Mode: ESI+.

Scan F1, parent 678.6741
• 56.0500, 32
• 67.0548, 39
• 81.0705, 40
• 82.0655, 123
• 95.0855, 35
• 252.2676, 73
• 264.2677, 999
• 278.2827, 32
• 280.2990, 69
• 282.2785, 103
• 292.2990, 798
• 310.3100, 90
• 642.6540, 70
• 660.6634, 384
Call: Lipid: Cer 44:1;O2 (C44H87NO3, [M+H]+). tR 919 s.
Peak formulas, by exact mass: 81.0705 = C6H9+; 82.0655 = C5H8N+; 264.2677 = C18H34N+; 280.2990 = C19H38N+; 282.2785 = C18H36NO+; 292.2990 = C20H38N+; 310.3100 = C20H40NO+; 642.6540 = C44H84NO+ (loss of 2 H2O); 660.6634 = C44H86NO2+ (loss of H2O)

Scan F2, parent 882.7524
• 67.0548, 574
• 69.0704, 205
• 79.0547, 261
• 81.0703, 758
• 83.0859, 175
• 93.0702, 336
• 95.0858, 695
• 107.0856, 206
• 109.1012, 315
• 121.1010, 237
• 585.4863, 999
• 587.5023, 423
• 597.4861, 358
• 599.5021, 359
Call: Lipid: TG 53:6 (C56H96O6, [M+NH4]+). tR 920 s.
Peak formulas, by exact mass: 67.0548 = C5H7+; 69.0704 = C5H9+; 79.0547 = C6H7+; 81.0703 = C6H9+; 83.0859 = C6H11+; 93.0702 = C7H9+; 95.0858 = C7H11+; 107.0856 = C8H11+; 109.1012 = C8H13+; 121.1010 = C9H13+; 585.4863 = C38H65O4+; 587.5023 = C38H67O4+; 597.4861 = C39H65O4+; 599.5021 = C39H67O4+

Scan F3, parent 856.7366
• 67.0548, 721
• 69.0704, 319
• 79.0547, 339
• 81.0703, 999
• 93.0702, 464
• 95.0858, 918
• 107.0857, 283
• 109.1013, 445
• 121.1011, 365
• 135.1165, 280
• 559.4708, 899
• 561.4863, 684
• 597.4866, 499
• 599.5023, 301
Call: Level 3: TG 51:5 | C54H94O6 | [M+NH4]+. tR 921 s.
Peak formulas, by exact mass: 67.0548 = C5H7+; 69.0704 = C5H9+; 79.0547 = C6H7+; 81.0703 = C6H9+; 93.0702 = C7H9+; 95.0858 = C7H11+; 107.0857 = C8H11+; 109.1013 = C8H13+; 121.1011 = C9H13+; 135.1165 = C10H15+; 559.4708 = C36H63O4+; 561.4863 = C36H65O4+; 597.4866 = C39H65O4+; 599.5023 = C39H67O4+

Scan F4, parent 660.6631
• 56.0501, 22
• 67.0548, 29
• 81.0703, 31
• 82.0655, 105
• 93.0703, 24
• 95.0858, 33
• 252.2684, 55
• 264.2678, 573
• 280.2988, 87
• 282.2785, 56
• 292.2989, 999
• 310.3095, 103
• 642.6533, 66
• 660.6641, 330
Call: Ion formula C44H86NO2+; adduct and structure open. Estimated probability 0.99. Co-elutes with F1, which gives this ion as a fragment: possibly formed in the source. tR 921 s.
Peak formulas, by exact mass: 82.0655 = C5H8N+; 252.2684 = C17H34N+; 264.2678 = C18H34N+; 282.2785 = C18H36NO+; 292.2989 = C20H38N+; 310.3095 = C20H40NO+; 642.6533 = C44H84NO+ (loss of H2O); 660.6641 = C44H86NO2+ precursor

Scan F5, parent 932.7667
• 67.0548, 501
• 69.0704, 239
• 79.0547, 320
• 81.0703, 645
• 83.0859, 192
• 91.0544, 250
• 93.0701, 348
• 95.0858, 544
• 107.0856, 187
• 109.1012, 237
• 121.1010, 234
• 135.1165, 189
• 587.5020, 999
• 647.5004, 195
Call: C60H102NO6+; most likely C60H98O6 as [M+NH4]+. No structure assigned. Estimated probability 0.99. tR 921 s.
Peak formulas, by exact mass: 67.0548 = C5H7+; 69.0704 = C5H9+; 79.0547 = C6H7+; 81.0703 = C6H9+; 83.0859 = C6H11+; 91.0544 = C7H7+; 93.0701 = C7H9+; 95.0858 = C7H11+; 107.0856 = C8H11+; 109.1012 = C8H13+; 121.1010 = C9H13+; 135.1165 = C10H15+; 587.5020 = C38H67O4+

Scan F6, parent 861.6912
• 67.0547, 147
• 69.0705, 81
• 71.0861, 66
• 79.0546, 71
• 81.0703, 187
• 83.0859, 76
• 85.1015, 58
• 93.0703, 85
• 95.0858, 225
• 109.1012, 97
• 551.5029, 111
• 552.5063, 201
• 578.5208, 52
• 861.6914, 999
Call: Ion formula probably C54H94NaO6+. tR 921 s.
Peak formulas, by exact mass: 67.0547 = C5H7+; 69.0705 = C5H9+; 71.0861 = C5H11+; 79.0546 = C6H7+; 81.0703 = C6H9+; 83.0859 = C6H11+; 85.1015 = C6H13+; 93.0703 = C7H9+; 95.0858 = C7H11+; 109.1012 = C8H13+; 861.6914 = C54H94NaO6+ precursor

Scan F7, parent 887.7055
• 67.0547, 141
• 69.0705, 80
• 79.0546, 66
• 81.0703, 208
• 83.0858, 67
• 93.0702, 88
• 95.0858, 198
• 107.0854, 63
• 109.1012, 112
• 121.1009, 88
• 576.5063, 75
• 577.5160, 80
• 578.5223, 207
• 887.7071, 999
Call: Ion formula probably C56H96NaO6+. tR 923 s.
Peak formulas, by exact mass: 67.0547 = C5H7+; 69.0705 = C5H9+; 79.0546 = C6H7+; 81.0703 = C6H9+; 83.0858 = C6H11+; 93.0702 = C7H9+; 95.0858 = C7H11+; 107.0854 = C8H11+; 109.1012 = C8H13+; 121.1009 = C9H13+; 577.5160 = C35H70NaO4+; 887.7071 = C56H96NaO6+ precursor

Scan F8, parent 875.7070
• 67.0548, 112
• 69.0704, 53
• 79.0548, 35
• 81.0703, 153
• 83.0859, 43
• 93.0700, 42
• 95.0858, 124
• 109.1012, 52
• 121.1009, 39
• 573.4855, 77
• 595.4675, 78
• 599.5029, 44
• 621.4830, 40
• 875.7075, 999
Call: C55H96NaO6+; most likely C55H96O6 as [M+Na]+. No structure assigned. Class: Glycerolipids. Estimated probability 0.91. tR 926 s.
Peak formulas, by exact mass: 67.0548 = C5H7+; 69.0704 = C5H9+; 79.0548 = C6H7+; 81.0703 = C6H9+; 83.0859 = C6H11+; 93.0700 = C7H9+; 95.0858 = C7H11+; 109.1012 = C8H13+; 121.1009 = C9H13+; 573.4855 = C35H66NaO4+; 875.7075 = C55H96NaO6+ precursor

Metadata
Organism or sample type: Homo sapiens
MS platform: Q-Exactive HF
Treatment: before mindfulness training (control)
Time: before training
Dataset: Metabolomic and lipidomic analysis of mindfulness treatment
